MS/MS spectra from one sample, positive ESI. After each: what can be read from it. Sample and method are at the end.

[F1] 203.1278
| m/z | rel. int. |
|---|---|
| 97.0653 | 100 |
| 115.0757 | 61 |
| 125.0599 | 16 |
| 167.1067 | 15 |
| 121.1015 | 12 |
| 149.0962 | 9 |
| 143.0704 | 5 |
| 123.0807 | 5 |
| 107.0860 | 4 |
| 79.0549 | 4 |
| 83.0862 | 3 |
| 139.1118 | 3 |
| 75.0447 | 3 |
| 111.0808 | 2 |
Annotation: Ion C10H19O4+, likely [M+H]+ of C10H18O4; structure open. tR 187 s.
Peak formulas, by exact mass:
m/z 97.0653 C6H9O+
m/z 107.0860 C8H11+
m/z 115.0757 C6H11O2+
m/z 125.0599 C7H9O2+
m/z 143.0704 C7H11O3+
m/z 149.0962 C10H13O+
m/z 167.1067 C10H15O2+

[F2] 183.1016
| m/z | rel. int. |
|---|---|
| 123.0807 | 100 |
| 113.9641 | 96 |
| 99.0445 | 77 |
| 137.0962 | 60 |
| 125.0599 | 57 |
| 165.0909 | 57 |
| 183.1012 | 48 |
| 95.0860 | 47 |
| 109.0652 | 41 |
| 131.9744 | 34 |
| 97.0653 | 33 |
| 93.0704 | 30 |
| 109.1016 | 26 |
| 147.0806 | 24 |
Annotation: Composition C10H15O3+; not identified further. tR 187 s.
Peak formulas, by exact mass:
m/z 93.0704 C7H9+
m/z 95.0860 C7H11+
m/z 97.0653 C6H9O+
m/z 99.0445 C5H7O2+
m/z 109.0652 C7H9O+
m/z 109.1016 C8H13+
m/z 125.0599 C7H9O2+
m/z 147.0806 C10H11O+
m/z 165.0909 C10H13O2+
m/z 183.1012 precursor

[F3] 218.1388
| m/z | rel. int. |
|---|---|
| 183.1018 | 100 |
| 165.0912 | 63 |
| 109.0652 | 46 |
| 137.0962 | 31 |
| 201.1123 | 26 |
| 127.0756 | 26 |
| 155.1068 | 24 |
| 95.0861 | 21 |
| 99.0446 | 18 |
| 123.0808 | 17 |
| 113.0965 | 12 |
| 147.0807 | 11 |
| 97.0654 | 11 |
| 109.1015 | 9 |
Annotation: Composition C10H20NO4+; not identified further. tR 191 s.
Peak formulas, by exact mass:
m/z 95.0861 C7H11+
m/z 97.0654 C6H9O+
m/z 99.0446 C5H7O2+
m/z 109.0652 C7H9O+
m/z 109.1015 C8H13+
m/z 113.0965 C7H13O+
m/z 127.0756 C7H11O2+
m/z 147.0807 C10H11O+
m/z 155.1068 C9H15O2+
m/z 165.0912 C10H13O2+
m/z 183.1018 C10H15O3+
m/z 201.1123 C10H17O4+

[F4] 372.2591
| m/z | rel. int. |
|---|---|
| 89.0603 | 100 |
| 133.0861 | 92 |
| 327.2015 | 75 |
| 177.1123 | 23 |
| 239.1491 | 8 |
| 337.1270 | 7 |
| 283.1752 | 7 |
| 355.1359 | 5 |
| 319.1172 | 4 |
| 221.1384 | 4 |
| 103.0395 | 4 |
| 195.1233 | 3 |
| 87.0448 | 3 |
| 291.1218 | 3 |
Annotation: Ion C16H38NO8+, likely [M+NH4]+ of C16H34O8; structure open. Likely class: Organooxygen compounds. tR 198 s.
Ranked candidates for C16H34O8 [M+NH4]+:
CCOCCOCCOCCOCCOCCOCCOCCO (0.20)
other (0.80)
Peak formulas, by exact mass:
m/z 89.0603 C4H9O2+
m/z 133.0861 C6H13O3+
m/z 177.1123 C8H17O4+
m/z 239.1491 C10H23O6+
m/z 283.1752 C12H27O7+
m/z 327.2015 C14H31O8+

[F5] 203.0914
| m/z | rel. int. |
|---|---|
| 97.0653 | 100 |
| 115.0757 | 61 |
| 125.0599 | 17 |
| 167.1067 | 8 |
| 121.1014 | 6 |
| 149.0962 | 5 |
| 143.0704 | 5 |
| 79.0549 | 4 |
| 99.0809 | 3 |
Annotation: Composition C9H15O5+; not identified further. tR 198 s.
Peak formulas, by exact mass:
m/z 97.0653 C6H9O+
m/z 115.0757 C6H11O2+
m/z 125.0599 C7H9O2+
m/z 143.0704 C7H11O3+

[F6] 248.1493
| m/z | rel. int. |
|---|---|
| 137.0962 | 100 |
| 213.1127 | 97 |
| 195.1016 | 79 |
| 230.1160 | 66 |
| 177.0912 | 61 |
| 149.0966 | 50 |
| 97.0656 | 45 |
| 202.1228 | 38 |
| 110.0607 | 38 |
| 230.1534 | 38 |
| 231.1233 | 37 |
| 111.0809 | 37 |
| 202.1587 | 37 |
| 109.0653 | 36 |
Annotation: Composition C11H22NO5+; not identified further. tR 200 s.
Peak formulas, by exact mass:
m/z 97.0656 C6H9O+
m/z 109.0653 C7H9O+
m/z 111.0809 C7H11O+
m/z 149.0966 C10H13O+
m/z 177.0912 C11H13O2+
m/z 195.1016 C11H15O3+
m/z 213.1127 C11H17O4+
m/z 231.1233 C11H19O5+

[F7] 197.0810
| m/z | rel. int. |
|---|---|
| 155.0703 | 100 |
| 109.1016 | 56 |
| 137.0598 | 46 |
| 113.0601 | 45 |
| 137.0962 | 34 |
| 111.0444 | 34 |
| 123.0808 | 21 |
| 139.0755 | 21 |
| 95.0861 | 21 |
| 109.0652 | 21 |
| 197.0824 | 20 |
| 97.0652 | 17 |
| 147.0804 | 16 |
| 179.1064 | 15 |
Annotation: Composition C10H13O4+; not identified further. tR 201 s.
Peak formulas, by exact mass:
m/z 95.0861 C7H11+
m/z 97.0652 C6H9O+
m/z 109.0652 C7H9O+
m/z 109.1016 C8H13+
m/z 111.0444 C6H7O2+
m/z 113.0601 C6H9O2+
m/z 137.0598 C8H9O2+
m/z 139.0755 C8H11O2+
m/z 155.0703 C8H11O3+
m/z 197.0824 precursor

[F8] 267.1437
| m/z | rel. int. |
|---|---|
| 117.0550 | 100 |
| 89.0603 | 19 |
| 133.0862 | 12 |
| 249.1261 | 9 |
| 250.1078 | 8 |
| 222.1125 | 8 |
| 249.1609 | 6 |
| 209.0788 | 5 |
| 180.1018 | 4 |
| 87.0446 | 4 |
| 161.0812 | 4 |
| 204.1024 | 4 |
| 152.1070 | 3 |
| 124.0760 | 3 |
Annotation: Ion C11H23O7+, likely [M+H]+ of C11H22O7; structure open. Likely class: Carboxylic acids and derivatives. tR 202 s.
Ranked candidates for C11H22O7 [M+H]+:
COC(=O)COCCOCCOCCOCCO (0.22)
other (0.78)
Peak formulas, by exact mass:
m/z 89.0603 C4H9O2+
m/z 117.0550 C5H9O3+
m/z 133.0862 C6H13O3+

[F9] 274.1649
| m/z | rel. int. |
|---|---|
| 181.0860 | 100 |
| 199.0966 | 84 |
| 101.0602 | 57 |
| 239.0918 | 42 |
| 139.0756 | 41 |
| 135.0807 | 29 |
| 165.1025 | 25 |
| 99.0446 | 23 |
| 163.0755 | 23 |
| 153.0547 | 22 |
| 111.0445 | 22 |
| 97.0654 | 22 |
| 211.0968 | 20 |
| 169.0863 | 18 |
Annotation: Ion C13H24NO5+, likely [M+NH4]+ of C13H20O5; structure open. tR 203 s.
Peak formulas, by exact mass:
m/z 97.0654 C6H9O+
m/z 99.0446 C5H7O2+
m/z 101.0602 C5H9O2+
m/z 111.0445 C6H7O2+
m/z 135.0807 C9H11O+
m/z 139.0756 C8H11O2+
m/z 163.0755 C10H11O2+
m/z 169.0863 C9H13O3+
m/z 181.0860 C10H13O3+
m/z 199.0966 C10H15O4+
m/z 211.0968 C11H15O4+

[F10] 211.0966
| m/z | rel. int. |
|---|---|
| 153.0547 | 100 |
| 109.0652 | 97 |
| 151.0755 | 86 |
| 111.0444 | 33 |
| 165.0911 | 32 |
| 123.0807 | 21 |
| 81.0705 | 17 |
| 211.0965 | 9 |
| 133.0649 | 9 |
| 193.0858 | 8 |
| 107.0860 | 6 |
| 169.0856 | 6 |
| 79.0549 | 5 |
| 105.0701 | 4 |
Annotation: Composition C11H15O4+; not identified further. tR 203 s.
Peak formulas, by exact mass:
m/z 79.0549 C6H7+
m/z 81.0705 C6H9+
m/z 107.0860 C8H11+
m/z 109.0652 C7H9O+
m/z 111.0444 C6H7O2+
m/z 133.0649 C9H9O+
m/z 151.0755 C9H11O2+
m/z 153.0547 C8H9O3+
m/z 165.0911 C10H13O2+
m/z 169.0856 C9H13O3+
m/z 193.0858 C11H13O3+
m/z 211.0965 precursor

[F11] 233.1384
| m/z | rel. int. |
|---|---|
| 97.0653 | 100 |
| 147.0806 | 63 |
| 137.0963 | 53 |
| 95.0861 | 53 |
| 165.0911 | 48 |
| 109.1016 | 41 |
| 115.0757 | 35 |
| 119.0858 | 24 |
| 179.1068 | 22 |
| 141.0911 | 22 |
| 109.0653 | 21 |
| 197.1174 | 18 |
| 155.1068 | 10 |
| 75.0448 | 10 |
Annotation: Ion C11H21O5+, likely [M+H]+ of C11H20O5; structure open. tR 204 s.
Peak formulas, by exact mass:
m/z 75.0448 C3H7O2+
m/z 95.0861 C7H11+
m/z 97.0653 C6H9O+
m/z 109.0653 C7H9O+
m/z 109.1016 C8H13+
m/z 115.0757 C6H11O2+
m/z 119.0858 C9H11+
m/z 141.0911 C8H13O2+
m/z 147.0806 C10H11O+
m/z 155.1068 C9H15O2+
m/z 165.0911 C10H13O2+
m/z 179.1068 C11H15O2+
m/z 197.1174 C11H17O3+

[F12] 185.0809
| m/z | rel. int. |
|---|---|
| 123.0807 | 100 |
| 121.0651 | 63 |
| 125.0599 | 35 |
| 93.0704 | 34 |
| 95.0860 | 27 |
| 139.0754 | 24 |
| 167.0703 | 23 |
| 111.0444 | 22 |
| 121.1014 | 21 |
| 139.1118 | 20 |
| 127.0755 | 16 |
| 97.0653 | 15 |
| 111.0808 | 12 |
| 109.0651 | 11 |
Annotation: Composition C9H13O4+; not identified further. tR 205 s.
Peak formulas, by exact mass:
m/z 93.0704 C7H9+
m/z 95.0860 C7H11+
m/z 97.0653 C6H9O+
m/z 109.0651 C7H9O+
m/z 111.0444 C6H7O2+
m/z 111.0808 C7H11O+
m/z 121.0651 C8H9O+
m/z 125.0599 C7H9O2+
m/z 127.0755 C7H11O2+
m/z 139.0754 C8H11O2+
m/z 167.0703 C9H11O3+

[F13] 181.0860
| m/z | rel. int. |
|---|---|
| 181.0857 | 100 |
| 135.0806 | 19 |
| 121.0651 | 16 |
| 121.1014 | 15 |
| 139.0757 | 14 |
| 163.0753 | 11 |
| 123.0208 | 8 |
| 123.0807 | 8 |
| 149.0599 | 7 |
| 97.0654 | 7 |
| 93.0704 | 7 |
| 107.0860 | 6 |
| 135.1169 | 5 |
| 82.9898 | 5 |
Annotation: Composition C10H13O3+; not identified further. tR 207 s.
Peak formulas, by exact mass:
m/z 93.0704 C7H9+
m/z 97.0654 C6H9O+
m/z 107.0860 C8H11+
m/z 121.0651 C8H9O+
m/z 135.0806 C9H11O+
m/z 139.0757 C8H11O2+
m/z 149.0599 C9H9O2+
m/z 163.0753 C10H11O2+
m/z 181.0857 precursor

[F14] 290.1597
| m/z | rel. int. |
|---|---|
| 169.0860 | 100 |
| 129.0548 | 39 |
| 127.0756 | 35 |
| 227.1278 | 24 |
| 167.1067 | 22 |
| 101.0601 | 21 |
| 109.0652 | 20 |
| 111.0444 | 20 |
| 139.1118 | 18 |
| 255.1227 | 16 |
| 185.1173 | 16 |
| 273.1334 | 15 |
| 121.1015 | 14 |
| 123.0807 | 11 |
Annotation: Ion C13H24NO6+, likely [M+NH4]+ of C13H20O6; structure open. tR 207 s.
Ranked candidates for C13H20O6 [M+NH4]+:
6,8-dioxotridecanedioic acid, O=C(O)CCCCC(=O)CC(=O)CCCCC(=O)O (0.18)
other (0.82)
Peak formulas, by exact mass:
m/z 101.0601 C5H9O2+
m/z 109.0652 C7H9O+
m/z 111.0444 C6H7O2+
m/z 127.0756 C7H11O2+
m/z 129.0548 C6H9O3+
m/z 139.1118 C9H15O+
m/z 167.1067 C10H15O2+
m/z 169.0860 C9H13O3+
m/z 185.1173 C10H17O3+
m/z 227.1278 C12H19O4+
m/z 255.1227 C13H19O5+
m/z 273.1334 C13H21O6+

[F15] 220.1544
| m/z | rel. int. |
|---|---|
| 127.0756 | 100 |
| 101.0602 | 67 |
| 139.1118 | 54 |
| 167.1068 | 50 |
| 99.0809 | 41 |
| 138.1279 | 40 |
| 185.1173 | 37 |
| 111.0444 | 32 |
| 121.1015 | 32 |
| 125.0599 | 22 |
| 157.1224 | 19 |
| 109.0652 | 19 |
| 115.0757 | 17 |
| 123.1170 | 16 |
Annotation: Composition C10H22NO4+; not identified further. tR 208 s.
Peak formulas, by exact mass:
m/z 99.0809 C6H11O+
m/z 101.0602 C5H9O2+
m/z 109.0652 C7H9O+
m/z 111.0444 C6H7O2+
m/z 115.0757 C6H11O2+
m/z 123.1170 C9H15+
m/z 125.0599 C7H9O2+
m/z 127.0756 C7H11O2+
m/z 139.1118 C9H15O+
m/z 157.1224 C9H17O2+
m/z 167.1068 C10H15O2+
m/z 185.1173 C10H17O3+

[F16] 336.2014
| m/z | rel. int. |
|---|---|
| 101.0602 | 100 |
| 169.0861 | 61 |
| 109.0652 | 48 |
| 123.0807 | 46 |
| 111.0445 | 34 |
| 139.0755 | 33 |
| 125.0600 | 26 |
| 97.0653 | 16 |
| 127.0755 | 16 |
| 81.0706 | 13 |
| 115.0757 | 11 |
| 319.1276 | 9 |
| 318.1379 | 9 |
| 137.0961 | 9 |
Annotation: Ion C15H30NO7+, likely [M+NH4]+ of C15H26O7; structure open. tR 209 s.
Peak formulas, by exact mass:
m/z 81.0706 C6H9+
m/z 97.0653 C6H9O+
m/z 101.0602 C5H9O2+
m/z 109.0652 C7H9O+
m/z 111.0445 C6H7O2+
m/z 115.0757 C6H11O2+
m/z 125.0600 C7H9O2+
m/z 127.0755 C7H11O2+
m/z 139.0755 C8H11O2+
m/z 169.0861 C9H13O3+

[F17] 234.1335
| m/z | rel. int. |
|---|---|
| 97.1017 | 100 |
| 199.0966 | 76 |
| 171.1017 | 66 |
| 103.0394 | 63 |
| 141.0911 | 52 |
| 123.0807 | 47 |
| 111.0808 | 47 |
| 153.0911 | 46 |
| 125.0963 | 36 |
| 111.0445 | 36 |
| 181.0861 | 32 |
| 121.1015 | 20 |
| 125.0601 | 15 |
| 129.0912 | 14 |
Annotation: Ion C10H20NO5+, likely [M+NH4]+ of C10H16O5; structure open. tR 210 s.
Peak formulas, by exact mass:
m/z 97.1017 C7H13+
m/z 103.0394 C4H7O3+
m/z 111.0445 C6H7O2+
m/z 111.0808 C7H11O+
m/z 125.0601 C7H9O2+
m/z 125.0963 C8H13O+
m/z 129.0912 C7H13O2+
m/z 141.0911 C8H13O2+
m/z 153.0911 C9H13O2+
m/z 171.1017 C9H15O3+
m/z 181.0861 C10H13O3+
m/z 199.0966 C10H15O4+

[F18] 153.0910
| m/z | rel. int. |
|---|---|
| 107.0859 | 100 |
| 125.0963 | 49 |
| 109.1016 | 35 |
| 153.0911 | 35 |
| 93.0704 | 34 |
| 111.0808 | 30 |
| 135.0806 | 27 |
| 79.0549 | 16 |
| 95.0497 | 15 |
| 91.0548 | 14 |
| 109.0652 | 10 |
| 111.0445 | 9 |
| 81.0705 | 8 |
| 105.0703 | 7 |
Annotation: Composition C9H13O2+; not identified further. tR 210 s.
Peak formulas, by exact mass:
m/z 79.0549 C6H7+
m/z 81.0705 C6H9+
m/z 91.0548 C7H7+
m/z 93.0704 C7H9+
m/z 95.0497 C6H7O+
m/z 105.0703 C8H9+
m/z 107.0859 C8H11+
m/z 109.0652 C7H9O+
m/z 109.1016 C8H13+
m/z 111.0445 C6H7O2+
m/z 111.0808 C7H11O+
m/z 125.0963 C8H13O+
m/z 135.0806 C9H11O+
m/z 153.0911 precursor

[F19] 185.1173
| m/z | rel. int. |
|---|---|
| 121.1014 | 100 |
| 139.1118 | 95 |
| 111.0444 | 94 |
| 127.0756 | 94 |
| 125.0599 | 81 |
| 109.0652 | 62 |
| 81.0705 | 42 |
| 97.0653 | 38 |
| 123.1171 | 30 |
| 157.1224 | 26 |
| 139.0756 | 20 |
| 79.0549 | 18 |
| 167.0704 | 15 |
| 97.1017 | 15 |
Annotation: Composition C10H17O3+; not identified further. Co-elutes with F15, which gives this ion as a fragment: possibly formed in the source. tR 211 s.
Peak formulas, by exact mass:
m/z 79.0549 C6H7+
m/z 81.0705 C6H9+
m/z 97.0653 C6H9O+
m/z 97.1017 C7H13+
m/z 109.0652 C7H9O+
m/z 111.0444 C6H7O2+
m/z 123.1171 C9H15+
m/z 125.0599 C7H9O2+
m/z 127.0756 C7H11O2+
m/z 139.0756 C8H11O2+
m/z 139.1118 C9H15O+
m/z 157.1224 C9H17O2+

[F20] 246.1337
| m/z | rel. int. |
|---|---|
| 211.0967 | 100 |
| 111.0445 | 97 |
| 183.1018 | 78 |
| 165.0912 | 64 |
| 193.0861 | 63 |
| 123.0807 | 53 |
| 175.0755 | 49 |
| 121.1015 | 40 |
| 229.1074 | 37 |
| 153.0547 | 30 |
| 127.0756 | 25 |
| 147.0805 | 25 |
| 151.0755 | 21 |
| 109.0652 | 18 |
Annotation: Ion C11H20NO5+, likely [M+NH4]+ of C11H16O5; structure open. tR 212 s.
Peak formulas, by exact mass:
m/z 109.0652 C7H9O+
m/z 111.0445 C6H7O2+
m/z 127.0756 C7H11O2+
m/z 147.0805 C10H11O+
m/z 151.0755 C9H11O2+
m/z 153.0547 C8H9O3+
m/z 165.0912 C10H13O2+
m/z 175.0755 C11H11O2+
m/z 183.1018 C10H15O3+
m/z 193.0861 C11H13O3+
m/z 211.0967 C11H15O4+
m/z 229.1074 C11H17O5+

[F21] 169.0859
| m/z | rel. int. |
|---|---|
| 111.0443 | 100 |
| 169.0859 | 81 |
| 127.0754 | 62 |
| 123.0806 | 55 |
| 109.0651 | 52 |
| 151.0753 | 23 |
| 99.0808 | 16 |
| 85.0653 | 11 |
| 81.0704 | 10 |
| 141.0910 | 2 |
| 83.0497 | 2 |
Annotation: Composition C9H13O3+; not identified further. May be an in-source fragment of F16. tR 212 s.
Peak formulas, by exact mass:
m/z 81.0704 C6H9+
m/z 85.0653 C5H9O+
m/z 99.0808 C6H11O+
m/z 109.0651 C7H9O+
m/z 111.0443 C6H7O2+
m/z 127.0754 C7H11O2+
m/z 151.0753 C9H11O2+
m/z 169.0859 precursor

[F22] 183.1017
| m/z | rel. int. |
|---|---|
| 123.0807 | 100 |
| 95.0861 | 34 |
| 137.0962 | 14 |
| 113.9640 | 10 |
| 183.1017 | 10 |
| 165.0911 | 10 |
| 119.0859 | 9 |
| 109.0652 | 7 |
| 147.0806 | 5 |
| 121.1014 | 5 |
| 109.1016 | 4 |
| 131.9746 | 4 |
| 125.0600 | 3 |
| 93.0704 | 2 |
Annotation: Composition C10H15O3+; not identified further. tR 213 s.
Peak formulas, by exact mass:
m/z 95.0861 C7H11+
m/z 109.0652 C7H9O+
m/z 119.0859 C9H11+
m/z 147.0806 C10H11O+
m/z 165.0911 C10H13O2+
m/z 183.1017 precursor

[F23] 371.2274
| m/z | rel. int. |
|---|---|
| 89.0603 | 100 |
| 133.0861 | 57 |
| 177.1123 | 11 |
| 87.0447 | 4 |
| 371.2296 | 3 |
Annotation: Composition C16H35O9+; not identified further. Likely class: Organooxygen compounds. tR 216 s.
Peak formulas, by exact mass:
m/z 87.0447 C4H7O2+
m/z 89.0603 C4H9O2+
m/z 133.0861 C6H13O3+
m/z 177.1123 C8H17O4+
m/z 371.2296 precursor

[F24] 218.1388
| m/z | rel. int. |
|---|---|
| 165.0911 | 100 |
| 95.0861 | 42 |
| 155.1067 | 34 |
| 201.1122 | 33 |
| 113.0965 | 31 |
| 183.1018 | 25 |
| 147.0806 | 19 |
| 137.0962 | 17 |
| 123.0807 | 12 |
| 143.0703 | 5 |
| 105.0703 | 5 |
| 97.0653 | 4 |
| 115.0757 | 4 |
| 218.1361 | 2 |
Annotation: Ion C10H20NO4+, likely [M+NH4]+ of C10H16O4; structure open. tR 217 s.
Peak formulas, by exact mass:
m/z 95.0861 C7H11+
m/z 105.0703 C8H9+
m/z 113.0965 C7H13O+
m/z 143.0703 C7H11O3+
m/z 147.0806 C10H11O+
m/z 155.1067 C9H15O2+
m/z 165.0911 C10H13O2+
m/z 183.1018 C10H15O3+
m/z 201.1122 C10H17O4+

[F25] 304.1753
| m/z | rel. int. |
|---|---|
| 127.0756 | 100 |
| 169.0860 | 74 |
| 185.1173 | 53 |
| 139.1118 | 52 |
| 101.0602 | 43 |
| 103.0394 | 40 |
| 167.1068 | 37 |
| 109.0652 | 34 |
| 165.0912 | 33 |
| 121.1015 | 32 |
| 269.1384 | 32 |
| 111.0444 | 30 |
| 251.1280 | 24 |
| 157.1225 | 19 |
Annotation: Ion C14H26NO6+, likely [M+NH4]+ of C14H22O6; structure open. tR 221 s.
Peak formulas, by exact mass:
m/z 101.0602 C5H9O2+
m/z 103.0394 C4H7O3+
m/z 109.0652 C7H9O+
m/z 111.0444 C6H7O2+
m/z 127.0756 C7H11O2+
m/z 139.1118 C9H15O+
m/z 157.1225 C9H17O2+
m/z 165.0912 C10H13O2+
m/z 167.1068 C10H15O2+
m/z 169.0860 C9H13O3+
m/z 185.1173 C10H17O3+
m/z 251.1280 C14H19O4+
m/z 269.1384 C14H21O5+

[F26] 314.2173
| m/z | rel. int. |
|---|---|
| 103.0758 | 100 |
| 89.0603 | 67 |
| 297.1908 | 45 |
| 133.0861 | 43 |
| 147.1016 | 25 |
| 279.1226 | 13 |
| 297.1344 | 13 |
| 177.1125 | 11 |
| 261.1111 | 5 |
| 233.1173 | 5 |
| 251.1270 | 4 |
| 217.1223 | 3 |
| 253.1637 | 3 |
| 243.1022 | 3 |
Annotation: Ion C13H32NO7+, likely [M+NH4]+ of C13H28O7; structure open. tR 222 s.
Ranked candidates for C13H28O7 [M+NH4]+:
hexaethylene glycol monomethyl ether, COCCOCCOCCOCCOCCOCCO (0.46)
other (0.54)
Peak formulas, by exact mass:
m/z 89.0603 C4H9O2+
m/z 103.0758 C5H11O2+
m/z 133.0861 C6H13O3+
m/z 147.1016 C7H15O3+

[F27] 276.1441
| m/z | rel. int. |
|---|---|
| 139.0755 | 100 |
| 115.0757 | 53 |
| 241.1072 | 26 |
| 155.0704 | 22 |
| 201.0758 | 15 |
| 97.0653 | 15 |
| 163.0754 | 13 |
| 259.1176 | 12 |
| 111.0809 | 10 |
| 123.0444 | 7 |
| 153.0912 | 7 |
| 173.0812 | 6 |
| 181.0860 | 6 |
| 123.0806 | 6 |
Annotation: Composition C12H22NO6+; not identified further. tR 224 s.
Peak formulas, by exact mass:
m/z 97.0653 C6H9O+
m/z 111.0809 C7H11O+
m/z 115.0757 C6H11O2+
m/z 123.0444 C7H7O2+
m/z 139.0755 C8H11O2+
m/z 153.0912 C9H13O2+
m/z 155.0704 C8H11O3+
m/z 163.0754 C10H11O2+
m/z 173.0812 C8H13O4+
m/z 181.0860 C10H13O3+
m/z 201.0758 C9H13O5+
m/z 241.1072 C12H17O5+
m/z 259.1176 C12H19O6+

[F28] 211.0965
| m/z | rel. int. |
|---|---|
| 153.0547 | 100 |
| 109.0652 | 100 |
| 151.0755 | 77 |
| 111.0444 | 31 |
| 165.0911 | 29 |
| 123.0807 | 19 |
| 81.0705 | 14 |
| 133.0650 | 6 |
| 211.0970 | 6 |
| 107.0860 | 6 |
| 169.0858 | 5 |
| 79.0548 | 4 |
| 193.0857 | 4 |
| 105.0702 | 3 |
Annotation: Composition C11H15O4+; not identified further. tR 224 s.
Peak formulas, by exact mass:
m/z 79.0548 C6H7+
m/z 81.0705 C6H9+
m/z 107.0860 C8H11+
m/z 109.0652 C7H9O+
m/z 111.0444 C6H7O2+
m/z 133.0650 C9H9O+
m/z 151.0755 C9H11O2+
m/z 153.0547 C8H9O3+
m/z 165.0911 C10H13O2+
m/z 169.0858 C9H13O3+
m/z 211.0970 precursor

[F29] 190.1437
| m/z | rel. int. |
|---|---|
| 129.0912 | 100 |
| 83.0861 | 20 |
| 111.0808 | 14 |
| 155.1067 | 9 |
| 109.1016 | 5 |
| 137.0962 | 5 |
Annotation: Composition C9H20NO3+; not identified further. tR 226 s.
Peak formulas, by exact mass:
m/z 83.0861 C6H11+
m/z 109.1016 C8H13+
m/z 111.0808 C7H11O+
m/z 129.0912 C7H13O2+
m/z 155.1067 C9H15O2+

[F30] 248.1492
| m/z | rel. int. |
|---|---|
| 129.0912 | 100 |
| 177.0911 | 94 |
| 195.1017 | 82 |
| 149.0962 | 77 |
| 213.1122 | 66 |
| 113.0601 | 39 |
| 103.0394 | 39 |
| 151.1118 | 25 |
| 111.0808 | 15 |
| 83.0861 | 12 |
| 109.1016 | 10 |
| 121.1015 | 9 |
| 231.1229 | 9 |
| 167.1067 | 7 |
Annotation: Ion C11H22NO5+, likely [M+NH4]+ of C11H18O5; structure open. tR 227 s.
Peak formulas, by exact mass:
m/z 83.0861 C6H11+
m/z 103.0394 C4H7O3+
m/z 109.1016 C8H13+
m/z 111.0808 C7H11O+
m/z 113.0601 C6H9O2+
m/z 129.0912 C7H13O2+
m/z 149.0962 C10H13O+
m/z 151.1118 C10H15O+
m/z 167.1067 C10H15O2+
m/z 177.0911 C11H13O2+
m/z 195.1017 C11H15O3+
m/z 213.1122 C11H17O4+
m/z 231.1229 C11H19O5+

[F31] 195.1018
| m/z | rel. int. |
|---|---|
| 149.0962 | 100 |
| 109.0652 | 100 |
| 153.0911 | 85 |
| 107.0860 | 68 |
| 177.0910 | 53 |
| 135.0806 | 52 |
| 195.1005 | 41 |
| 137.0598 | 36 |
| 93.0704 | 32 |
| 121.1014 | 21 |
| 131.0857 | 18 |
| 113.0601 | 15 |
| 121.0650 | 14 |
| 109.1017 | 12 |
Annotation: Composition C11H15O3+; not identified further. May be an in-source fragment of F30. tR 228 s.
Peak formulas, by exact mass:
m/z 93.0704 C7H9+
m/z 107.0860 C8H11+
m/z 109.0652 C7H9O+
m/z 109.1017 C8H13+
m/z 113.0601 C6H9O2+
m/z 121.0650 C8H9O+
m/z 131.0857 C10H11+
m/z 135.0806 C9H11O+
m/z 137.0598 C8H9O2+
m/z 149.0962 C10H13O+
m/z 153.0911 C9H13O2+
m/z 177.0910 C11H13O2+
m/z 195.1005 precursor

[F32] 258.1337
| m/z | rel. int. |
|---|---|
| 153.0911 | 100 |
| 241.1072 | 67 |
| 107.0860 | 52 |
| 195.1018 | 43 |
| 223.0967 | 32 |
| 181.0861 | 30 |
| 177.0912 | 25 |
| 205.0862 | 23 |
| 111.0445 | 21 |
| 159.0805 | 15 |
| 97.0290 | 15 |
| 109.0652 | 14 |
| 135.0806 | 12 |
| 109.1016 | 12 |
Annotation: Composition C12H20NO5+; not identified further. tR 228 s.
Peak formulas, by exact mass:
m/z 97.0290 C5H5O2+
m/z 107.0860 C8H11+
m/z 109.0652 C7H9O+
m/z 109.1016 C8H13+
m/z 111.0445 C6H7O2+
m/z 135.0806 C9H11O+
m/z 153.0911 C9H13O2+
m/z 159.0805 C11H11O+
m/z 177.0912 C11H13O2+
m/z 181.0861 C10H13O3+
m/z 195.1018 C11H15O3+
m/z 205.0862 C12H13O3+
m/z 223.0967 C12H15O4+
m/z 241.1072 C12H17O5+

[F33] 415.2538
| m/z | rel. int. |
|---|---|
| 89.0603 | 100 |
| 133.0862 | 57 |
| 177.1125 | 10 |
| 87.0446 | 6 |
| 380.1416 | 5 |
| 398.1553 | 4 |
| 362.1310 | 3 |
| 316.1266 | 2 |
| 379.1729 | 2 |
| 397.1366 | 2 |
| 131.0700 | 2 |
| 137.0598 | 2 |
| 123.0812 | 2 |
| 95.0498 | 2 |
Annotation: [M+H]+ of C18H38O10: Nonaethylene glycol, OCCOCCOCCOCCOCCOCCOCCOCCOCCO. Likely class: Organooxygen compounds. tR 232 s.
Ranked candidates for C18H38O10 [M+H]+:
Nonaethylene glycol, OCCOCCOCCOCCOCCOCCOCCOCCOCCO (0.90)
other (0.10)
Peak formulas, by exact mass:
m/z 87.0446 C4H7O2+
m/z 89.0603 C4H9O2+ from *CCOCCO
m/z 133.0862 C6H13O3+ from *CCOCCOCCO
m/z 177.1125 C8H17O4+ from *CCOCCOCCOCCO

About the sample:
Source given for the study: environmental samples
MS platform: Q Exactive
Extract: solid-phase extraction, PPL cartridge
Setting: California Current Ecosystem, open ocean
Material: seawater dissolved organic matter
Data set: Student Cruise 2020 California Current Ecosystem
